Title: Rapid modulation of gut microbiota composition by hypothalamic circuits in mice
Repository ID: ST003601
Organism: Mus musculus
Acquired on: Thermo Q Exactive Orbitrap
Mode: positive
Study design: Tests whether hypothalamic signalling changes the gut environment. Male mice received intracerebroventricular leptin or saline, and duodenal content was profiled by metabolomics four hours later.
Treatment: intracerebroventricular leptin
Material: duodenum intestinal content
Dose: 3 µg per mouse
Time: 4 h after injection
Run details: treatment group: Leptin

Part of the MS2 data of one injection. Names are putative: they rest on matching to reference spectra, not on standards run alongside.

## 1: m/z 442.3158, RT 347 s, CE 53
pic 442.310 / 20, pic 107.086 / 3, pic 105.070 / 3, pic 95.086 / 3, pic 95.049 / 3, pic 93.070 / 4, pic 92.002 / 8, pic 91.054 / 4,
pic 85.028 / 100 (C4H5O2+), pic 84.081 / 5 (C5H10N+), pic 81.070 / 5 (C6H9+), pic 79.054 / 8 (C6H7+), pic 69.070 / 4 (C5H9+), pic 67.054 / 8 (C5H7+), pic 60.081 / 11 (C3H10N+), pic 58.066 / 2,
pic 57.034 / 7 (C3H5O+), pic 55.055 / 6 (C4H7+)
ID: Lipid: CAR 17:2;O2 (C24H43NO6, [M+H]+).

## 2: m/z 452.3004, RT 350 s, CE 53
pic 452.300 / 100 (precursor), pic 133.101 / 4 (C10H13+), pic 131.086 / 5 (C10H11+), pic 107.085 / 5 (C8H11+), pic 105.070 / 10 (C8H9+), pic 95.049 / 9 (C6H7O+), pic 93.070 / 9 (C7H9+), pic 91.054 / 24 (C7H7+),
pic 85.028 / 71 (C4H5O2+), pic 84.081 / 4 (C5H10N+), pic 81.070 / 10 (C6H9+), pic 79.054 / 15 (C6H7+), pic 67.054 / 12 (C5H7+), pic 65.039 / 3 (C5H5+), pic 60.081 / 11 (C3H10N+), pic 58.065 / 4 (C3H8N+),
pic 57.034 / 4 (C3H5O+), pic 55.055 / 4 (C4H7+)
ID: CAR 18:4;O2, C25H41NO6, [M+H]+; acylcarnitine by its class-specific fragments.

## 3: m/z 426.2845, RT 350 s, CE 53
pic 426.285 / 100 (precursor), pic 131.086 / 4, pic 121.101 / 3, pic 119.086 / 4 (C9H11+), pic 107.086 / 4 (C8H11+), pic 105.070 / 5 (C8H9+), pic 95.086 / 4 (C7H11+), pic 95.049 / 5 (C6H7O+),
pic 93.070 / 5 (C7H9+), pic 91.054 / 16 (C7H7+), pic 85.028 / 92 (C4H5O2+), pic 84.081 / 4 (C5H10N+), pic 81.070 / 12 (C6H9+), pic 79.054 / 13 (C6H7+), pic 67.054 / 13 (C5H7+), pic 60.081 / 15 (C3H10N+),
pic 57.034 / 6 (C3H5O+), pic 55.055 / 5 (C4H7+)
ID: [M+H]+ of CAR 16:3;O2, C23H39NO6 (rule-based lipid annotation).

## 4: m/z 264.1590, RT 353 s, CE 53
pic 264.160 / 6 (precursor), pic 253.070 / 4, pic 222.759 / 4, pic 206.118 / 100 (C12H16NO2+ (C3H6O lost)), pic 166.086 / 4 (C9H12NO2+ (C6H10O lost)), pic 160.112 / 47 (C11H14N+), pic 142.821 / 4, pic 128.062 / 7,
pic 120.081 / 42 (C8H10N+), pic 118.065 / 4 (C8H8N+), pic 103.054 / 39 (C8H7+), pic 95.049 / 5 (C6H7O+), pic 91.054 / 15 (C7H7+), pic 79.055 / 7 (C6H7+), pic 78.919 / 3, pic 78.016 / 3,
pic 75.102 / 3, pic 54.032 / 3
ID: The ion is C15H22NO3+. Class: Carboxylic acids and derivatives.

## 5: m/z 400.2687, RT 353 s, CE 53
pic 400.269 / 89 (precursor), pic 185.133 / 3, pic 119.085 / 6 (C9H11+), pic 105.070 / 4, pic 105.044 / 2, pic 95.086 / 5 (C7H11+), pic 95.049 / 3, pic 93.070 / 4 (C7H9+),
pic 92.005 / 4, pic 91.054 / 10 (C7H7+), pic 85.028 / 100 (C4H5O2+), pic 84.081 / 7 (C5H10N+), pic 81.070 / 6 (C6H9+), pic 79.054 / 5 (C6H7+), pic 67.055 / 10 (C5H7+), pic 60.081 / 13 (C3H10N+),
pic 57.034 / 4, pic 55.054 / 6 (C4H7+)
ID: acylcarnitine; CAR 14:2;O2; C21H37NO6; [M+H]+.

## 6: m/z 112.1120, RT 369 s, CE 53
pic 112.112 / 100 (precursor), pic 92.002 / 2, pic 71.060 / 2, pic 70.065 / 22 (C4H8N+ (C3H6 lost)), pic 58.065 / 4 (C3H8N+ (C4H6 lost)), pic 55.055 / 3 (C4H7+ (C3H7N lost)), pic 54.067 / 2
ID: The ion is C7H14N+.

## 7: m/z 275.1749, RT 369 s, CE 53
pic 275.175 / 31 (precursor), pic 217.134 / 20 (C13H17N2O+ (C3H6O lost)), pic 160.076 / 100 (C10H10NO+), pic 159.068 / 9, pic 157.837 / 5, pic 132.081 / 10 (C9H10N+), pic 130.065 / 7 (C9H8N+), pic 128.108 / 5 (C7H14NO+),
pic 117.058 / 16 (C8H7N+•), pic 115.055 / 27 (C9H7+), pic 105.070 / 7 (C8H9+), pic 92.001 / 6, pic 69.040 / 4
ID: The ion is C16H23N2O2+. Class: Indoles and derivatives.

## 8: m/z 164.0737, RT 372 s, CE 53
pic 164.074 / 10 (precursor), pic 147.047 / 28 (C6H11O2S+ (NH3 lost)), pic 123.055 / 52, pic 116.071 / 16 (C5H10NO2+ (CH4S lost)), pic 104.053 / 64 (C4H10NS+ (C2H4O2 lost)), pic 100.940 / 6, pic 96.044 / 7, pic 92.004 / 15,
pic 88.039 / 10 (C3H6NO2+ (C3H8S lost)), pic 80.050 / 30, pic 61.011 / 100 (C2H5S+), pic 56.050 / 76 (C3H6N+)
ID: C6H13NO2S, [M+H]+: Methionine methyl ester or an isomer (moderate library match). COC(=O)C(N)CCSC. Belongs to Organic acids and derivatives / Carboxylic acids and derivatives.
